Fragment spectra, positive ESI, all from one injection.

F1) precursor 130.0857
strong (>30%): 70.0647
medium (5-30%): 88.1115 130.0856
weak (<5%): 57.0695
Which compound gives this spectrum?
Likely formula C6H11NO2 ([M+H]+, ion C6H12NO2+). RT 4.1 min. Energy setting: 35.
Annotated peaks: 130.0856 = C6H12NO2+ (precursor); 70.0647 = C4H8N+ (C2H4O2 lost)
Possible structures for C6H11NO2 [M+H]+ (probability): 0.34 Methyl D-prolinate, COC(=O)C1CCCN1; 0.12 O=C(O)CC1CCCN1; 0.54 something else

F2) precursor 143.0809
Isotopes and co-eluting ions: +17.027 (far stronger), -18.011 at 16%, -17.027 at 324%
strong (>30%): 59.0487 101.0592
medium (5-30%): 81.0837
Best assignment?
Likely formula C6H10N2O2 ([M+H]+, ion C6H11N2O2+). RT 4.1 min. Energy setting: 35.
Annotated peaks: 101.0592 = C5H9O2+ (CH2N2 lost); 59.0487 = C3H7O+ (C3H4N2O lost)

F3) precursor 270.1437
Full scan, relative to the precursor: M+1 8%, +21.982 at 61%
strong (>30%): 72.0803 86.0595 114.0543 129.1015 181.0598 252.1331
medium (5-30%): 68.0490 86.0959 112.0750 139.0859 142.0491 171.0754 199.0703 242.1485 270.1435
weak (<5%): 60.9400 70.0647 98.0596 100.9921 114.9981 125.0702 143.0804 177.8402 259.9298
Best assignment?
Likely formula C12H19N3O4 ([M+H]+, ion C12H20N3O4+). Likely class: Carboxylic acids and derivatives. RT 4.1 min. Energy setting: 35.
Annotated peaks: 270.1435 = C12H20N3O4+ (precursor); 252.1331 = C12H18N3O3+ (H2O lost); 242.1485 = C11H20N3O3+ (CO lost); 199.0703 = C8H11N2O4+ (C4H9N lost); 181.0598 = C8H9N2O3+ (C4H11NO lost); 171.0754 = C7H11N2O3+ (C5H9NO lost); 142.0491 = C6H8NO3+; 139.0859 = C7H11N2O+; 129.1015 = C6H13N2O+; 114.0543 = C5H8NO2+; 112.0750 = C6H10NO+; 86.0959 = C5H12N+; 86.0595 = C4H8NO+; 72.0803 = C4H10N+; 68.0490 = C4H6N+

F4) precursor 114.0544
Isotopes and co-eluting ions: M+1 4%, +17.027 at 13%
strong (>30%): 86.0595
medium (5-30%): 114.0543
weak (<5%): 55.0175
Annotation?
Composition C5H8NO2+; not identified further. RT 4.1 min. Energy setting: 35.
Annotated peaks: 114.0543 = C5H8NO2+ (precursor); 86.0595 = C4H8NO+ (CO lost); 55.0175 = C3H3O+ (C2H5NO lost)
Possible structures (probability): 0.22 5-aminolevulinic acid, NCC(=O)CCC(=O)O as [M+H-H2O]+; 0.08 N=C1CCCC(=O)O1 as [M+H]+ (in silico); 0.07 Glutarimide, O=C1CCCC(=O)N1 as [M+H]+; 0.63 something else

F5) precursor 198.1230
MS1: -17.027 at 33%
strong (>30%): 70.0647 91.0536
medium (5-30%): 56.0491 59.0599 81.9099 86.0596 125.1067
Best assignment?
Composition C9H16N3O2+; not identified further. RT 4.1 min. Energy setting: 35.
Annotated peaks: 125.1067 = C7H13N2+ (C2H3NO2 lost); 91.0536 = C7H7+; 86.0596 = C4H8NO+; 70.0647 = C4H8N+; 59.0599 = C2H7N2+; 56.0491 = C3H6N+

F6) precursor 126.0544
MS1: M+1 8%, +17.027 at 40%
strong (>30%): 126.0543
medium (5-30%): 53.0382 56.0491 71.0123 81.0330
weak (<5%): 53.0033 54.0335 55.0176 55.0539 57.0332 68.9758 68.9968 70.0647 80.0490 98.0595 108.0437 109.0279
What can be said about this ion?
Composition C6H8NO2+; not identified further. RT 4.1 min. Energy setting: 35.
Annotated peaks: 126.0543 = C6H8NO2+ (precursor); 109.0279 = C6H5O2+ (NH3 lost); 108.0437 = C6H6NO+ (H2O lost); 98.0595 = C5H8NO+ (CO lost); 81.0330 = C5H5O+ (CH3NO lost); 80.0490 = C5H6N+ (CH2O2 lost); 71.0123 = C3H3O2+ (C3H5N lost); 70.0647 = C4H8N+ (C2O2 lost); 68.9968 = C3HO2+ (C3H7N lost); 57.0332 = C3H5O+ (C3H3NO lost); 56.0491 = C3H6N+ (C3H2O2 lost); 55.0539 = C4H7+ (C2HNO2 lost); 55.0176 = C3H3O+ (C3H5NO lost); 54.0335 = C3H4N+ (C3H4O2 lost); 53.0382 = C4H5+ (C2H3NO2 lost)

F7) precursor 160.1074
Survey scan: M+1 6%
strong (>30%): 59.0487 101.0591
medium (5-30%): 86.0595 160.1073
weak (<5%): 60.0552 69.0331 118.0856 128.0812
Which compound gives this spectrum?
Likely formula C6H13N3O2 ([M+H]+, ion C6H14N3O2+). Likely class: Carboxylic acids and derivatives. RT 4.2 min. Energy setting: 35.
Annotated peaks: 160.1073 = C6H14N3O2+ (precursor); 118.0856 = C5H12NO2+ (CH2N2 lost); 101.0591 = C5H9O2+ (CH5N3 lost); 86.0595 = C4H8NO+ (C2H6N2O lost); 59.0487 = C3H7O+
Possible structures for C6H13N3O2 [M+H]+ (probability): 0.49 Guanidinobutyric acid methyl ester, COC(=O)CCCNC(=N)N; 0.51 something else

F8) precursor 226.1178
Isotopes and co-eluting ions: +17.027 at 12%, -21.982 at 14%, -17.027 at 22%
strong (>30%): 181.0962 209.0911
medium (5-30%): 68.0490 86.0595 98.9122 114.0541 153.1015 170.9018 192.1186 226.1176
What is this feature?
Likely formula C10H15N3O3 ([M+H]+, ion C10H16N3O3+). Likely class: Carboxylic acids and derivatives. RT 4.2 min. Energy setting: 35.
Annotated peaks: 226.1176 = C10H16N3O3+ (precursor); 209.0911 = C10H13N2O3+ (NH3 lost); 181.0962 = C9H13N2O2+ (CH3NO lost); 153.1015 = C8H13N2O+ (C2H3NO2 lost); 114.0541 = C5H8NO2+; 86.0595 = C4H8NO+; 68.0490 = C4H6N+

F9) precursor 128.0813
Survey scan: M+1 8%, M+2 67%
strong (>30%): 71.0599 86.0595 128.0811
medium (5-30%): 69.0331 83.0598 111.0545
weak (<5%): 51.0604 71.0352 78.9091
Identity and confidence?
Composition C5H10N3O+; not identified further. RT 4.2 min. Energy setting: 35.
Annotated peaks: 128.0811 = C5H10N3O+ (precursor); 111.0545 = C5H7N2O+ (NH3 lost); 86.0595 = C4H8NO+ (CH2N2 lost); 83.0598 = C4H7N2+ (CH3NO lost); 71.0599 = C3H7N2+ (C2H3NO lost); 69.0331 = C4H5O+ (CH5N3 lost)

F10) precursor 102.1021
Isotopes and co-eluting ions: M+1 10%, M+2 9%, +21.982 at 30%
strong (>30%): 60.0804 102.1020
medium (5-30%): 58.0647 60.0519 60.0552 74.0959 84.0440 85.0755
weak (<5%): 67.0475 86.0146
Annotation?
Likely formula C4H11N3 ([M+H]+, ion C4H12N3+). Likely class: Organonitrogen compounds. RT 4.2 min. Energy setting: 35.
Annotated peaks: 102.1020 = C4H12N3+ (precursor); 85.0755 = C4H9N2+ (NH3 lost); 60.0804 = C3H10N+ (CH2N2 lost); 58.0647 = C3H8N+ (CH4N2 lost)
Possible structures for C4H11N3 [M+H]+ (probability): 0.29 2-propylguanidine, CCCN=C(N)N; 0.71 something else

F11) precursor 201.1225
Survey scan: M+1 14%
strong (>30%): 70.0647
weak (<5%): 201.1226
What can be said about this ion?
Composition C9H17N2O3+; not identified further. RT 4.2 min. Energy setting: 35.
Annotated peaks: 201.1226 = C9H17N2O3+ (precursor); 70.0647 = C4H8N+

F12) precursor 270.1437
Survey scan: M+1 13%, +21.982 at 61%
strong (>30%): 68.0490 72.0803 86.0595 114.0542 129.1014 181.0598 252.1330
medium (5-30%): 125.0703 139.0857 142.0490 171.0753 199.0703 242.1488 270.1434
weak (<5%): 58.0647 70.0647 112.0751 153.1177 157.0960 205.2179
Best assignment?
Likely formula C12H19N3O4 ([M+H]+, ion C12H20N3O4+). Likely class: Carboxylic acids and derivatives. RT 4.2 min. Energy setting: 35.
Annotated peaks: 270.1434 = C12H20N3O4+ (precursor); 252.1330 = C12H18N3O3+ (H2O lost); 242.1488 = C11H20N3O3+ (CO lost); 199.0703 = C8H11N2O4+ (C4H9N lost); 181.0598 = C8H9N2O3+ (C4H11NO lost); 171.0753 = C7H11N2O3+ (C5H9NO lost); 142.0490 = C6H8NO3+; 139.0857 = C7H11N2O+; 129.1014 = C6H13N2O+; 125.0703 = C6H9N2O+; 114.0542 = C5H8NO2+; 86.0595 = C4H8NO+; 72.0803 = C4H10N+; 70.0647 = C4H8N+; 68.0490 = C4H6N+

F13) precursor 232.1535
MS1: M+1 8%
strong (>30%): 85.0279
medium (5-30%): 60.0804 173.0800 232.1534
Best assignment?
Lipid: CAR 4:0 (C11H21NO4, [M+H]+). RT 4.2 min. Energy setting: 35.
Annotated peaks: 232.1534 = C11H22NO4+ (precursor); 173.0800 = C8H13O4+ (C3H9N lost); 85.0279 = C4H5O2+; 60.0804 = C3H10N+

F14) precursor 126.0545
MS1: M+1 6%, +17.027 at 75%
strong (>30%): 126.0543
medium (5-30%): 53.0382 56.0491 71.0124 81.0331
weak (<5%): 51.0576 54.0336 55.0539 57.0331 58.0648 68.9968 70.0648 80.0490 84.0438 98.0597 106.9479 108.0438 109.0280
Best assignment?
Composition C6H8NO2+; not identified further. RT 4.2 min. Energy setting: 35.
Annotated peaks: 126.0543 = C6H8NO2+ (precursor); 109.0280 = C6H5O2+ (NH3 lost); 108.0438 = C6H6NO+ (H2O lost); 98.0597 = C5H8NO+ (CO lost); 84.0438 = C4H6NO+ (C2H2O lost); 81.0331 = C5H5O+ (CH3NO lost); 80.0490 = C5H6N+ (CH2O2 lost); 71.0124 = C3H3O2+ (C3H5N lost); 70.0648 = C4H8N+ (C2O2 lost); 68.9968 = C3HO2+ (C3H7N lost); 57.0331 = C3H5O+ (C3H3NO lost); 56.0491 = C3H6N+ (C3H2O2 lost); 55.0539 = C4H7+ (C2HNO2 lost); 54.0336 = C3H4N+ (C3H4O2 lost); 53.0382 = C4H5+ (C2H3NO2 lost)

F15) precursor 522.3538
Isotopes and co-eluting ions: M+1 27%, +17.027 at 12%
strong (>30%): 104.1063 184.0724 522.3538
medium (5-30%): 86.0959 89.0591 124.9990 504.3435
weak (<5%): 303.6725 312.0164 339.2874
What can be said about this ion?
lysophosphatidylcholine; LPC 18:1; C26H52NO7P; [M+H]+. The chain is known only by its carbons and double bonds. RT 4.2 min. Energy setting: 35.
Annotated peaks: 522.3538 = C26H53NO7P+ (precursor); 504.3435 = C26H51NO6P+ (H2O lost); 184.0724 = C5H15NO4P+; 124.9990 = C2H6O4P+; 104.1063 = C5H14NO+; 86.0959 = C5H12N+

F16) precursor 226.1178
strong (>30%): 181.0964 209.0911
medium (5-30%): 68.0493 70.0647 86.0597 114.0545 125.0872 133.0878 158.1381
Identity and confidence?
Likely formula C10H15N3O3 ([M+H]+, ion C10H16N3O3+). RT 4.2 min. Energy setting: 35.
Annotated peaks: 209.0911 = C10H13N2O3+ (NH3 lost); 181.0964 = C9H13N2O2+ (CH3NO lost); 133.0878 = C9H11N+•; 114.0545 = C5H8NO2+; 86.0597 = C4H8NO+; 70.0647 = C4H8N+; 68.0493 = C4H6N+

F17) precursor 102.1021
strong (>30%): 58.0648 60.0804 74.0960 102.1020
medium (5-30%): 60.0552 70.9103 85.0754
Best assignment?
Likely formula C4H11N3 ([M+H]+, ion C4H12N3+). Likely class: Organonitrogen compounds. RT 4.2 min. Energy setting: 35.
Annotated peaks: 102.1020 = C4H12N3+ (precursor); 85.0754 = C4H9N2+ (NH3 lost); 60.0804 = C3H10N+ (CH2N2 lost); 58.0648 = C3H8N+ (CH4N2 lost)
Possible structures for C4H11N3 [M+H]+ (probability): 0.08 2-propylguanidine, CCCN=C(N)N; 0.04 N-amino-N'-propylmethanimidamide, CCCN=CNN; 0.88 something else

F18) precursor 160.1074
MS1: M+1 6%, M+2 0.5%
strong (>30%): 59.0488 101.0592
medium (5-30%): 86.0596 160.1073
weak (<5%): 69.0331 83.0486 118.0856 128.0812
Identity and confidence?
Likely formula C6H13N3O2 ([M+H]+, ion C6H14N3O2+). Likely class: Carboxylic acids and derivatives. RT 4.2 min. Energy setting: 35.
Annotated peaks: 160.1073 = C6H14N3O2+ (precursor); 118.0856 = C5H12NO2+ (CH2N2 lost); 101.0592 = C5H9O2+ (CH5N3 lost); 86.0596 = C4H8NO+ (C2H6N2O lost); 69.0331 = C4H5O+ (C2H9N3O lost); 59.0488 = C3H7O+
Possible structures for C6H13N3O2 [M+H]+ (probability): 0.49 Guanidinobutyric acid methyl ester, COC(=O)CCCNC(=N)N; 0.51 something else

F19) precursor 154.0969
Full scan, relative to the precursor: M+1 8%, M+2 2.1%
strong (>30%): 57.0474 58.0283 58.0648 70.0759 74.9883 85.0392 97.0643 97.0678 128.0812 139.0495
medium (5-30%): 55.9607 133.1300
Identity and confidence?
Composition C7H12N3O+; not identified further. RT 4.2 min. Energy setting: 35.
Annotated peaks: 128.0812 = C5H10N3O+ (C2H2 lost); 97.0643 = C6H9O+ (CH3N3 lost); 85.0392 = C3H5N2O+ (C4H7N lost); 58.0648 = C3H8N+ (C4H4N2O lost); 58.0283 = C2H4NO+ (C5H8N2 lost)

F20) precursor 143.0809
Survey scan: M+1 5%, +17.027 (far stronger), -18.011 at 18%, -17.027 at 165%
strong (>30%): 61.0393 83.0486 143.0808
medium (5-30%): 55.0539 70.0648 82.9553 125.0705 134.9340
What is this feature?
Composition C6H11N2O2+; not identified further. RT 4.2 min. Energy setting: 35.
Annotated peaks: 143.0808 = C6H11N2O2+ (precursor); 125.0705 = C6H9N2O+ (H2O lost); 83.0486 = C5H7O+ (CH4N2O lost); 70.0648 = C4H8N+ (C2H3NO2 lost); 55.0539 = C4H7+ (C2H4N2O2 lost)

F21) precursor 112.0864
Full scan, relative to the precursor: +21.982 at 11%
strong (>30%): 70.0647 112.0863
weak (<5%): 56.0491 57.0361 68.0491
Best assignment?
Composition C5H10N3+; not identified further. RT 4.2 min. Energy setting: 35.
Annotated peaks: 112.0863 = C5H10N3+ (precursor); 70.0647 = C4H8N+ (CH2N2 lost); 68.0491 = C4H6N+ (CH4N2 lost); 56.0491 = C3H6N+ (C2H4N2 lost)

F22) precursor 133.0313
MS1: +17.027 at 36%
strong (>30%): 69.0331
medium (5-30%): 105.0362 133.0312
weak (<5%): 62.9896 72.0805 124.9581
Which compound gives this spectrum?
Composition C5H9O2S+; not identified further. RT 4.2 min. Energy setting: 35.
Annotated peaks: 133.0312 = C5H9O2S+ (precursor); 105.0362 = C4H9OS+ (CO lost); 69.0331 = C4H5O+ (CH4OS lost)

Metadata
Organism: Homo sapiens
Instrument: Obitrap ID-X Tribrid
Study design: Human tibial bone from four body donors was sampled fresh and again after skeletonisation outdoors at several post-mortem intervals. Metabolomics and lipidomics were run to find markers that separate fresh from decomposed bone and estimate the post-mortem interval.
Method: HILIC, positive ESI, metabolomics
Clinical group: deceased body donor
Material: tibial bone
Time: 2-10 days (fresh, pre-placement)
Decomposition stage: Fresh
Dataset: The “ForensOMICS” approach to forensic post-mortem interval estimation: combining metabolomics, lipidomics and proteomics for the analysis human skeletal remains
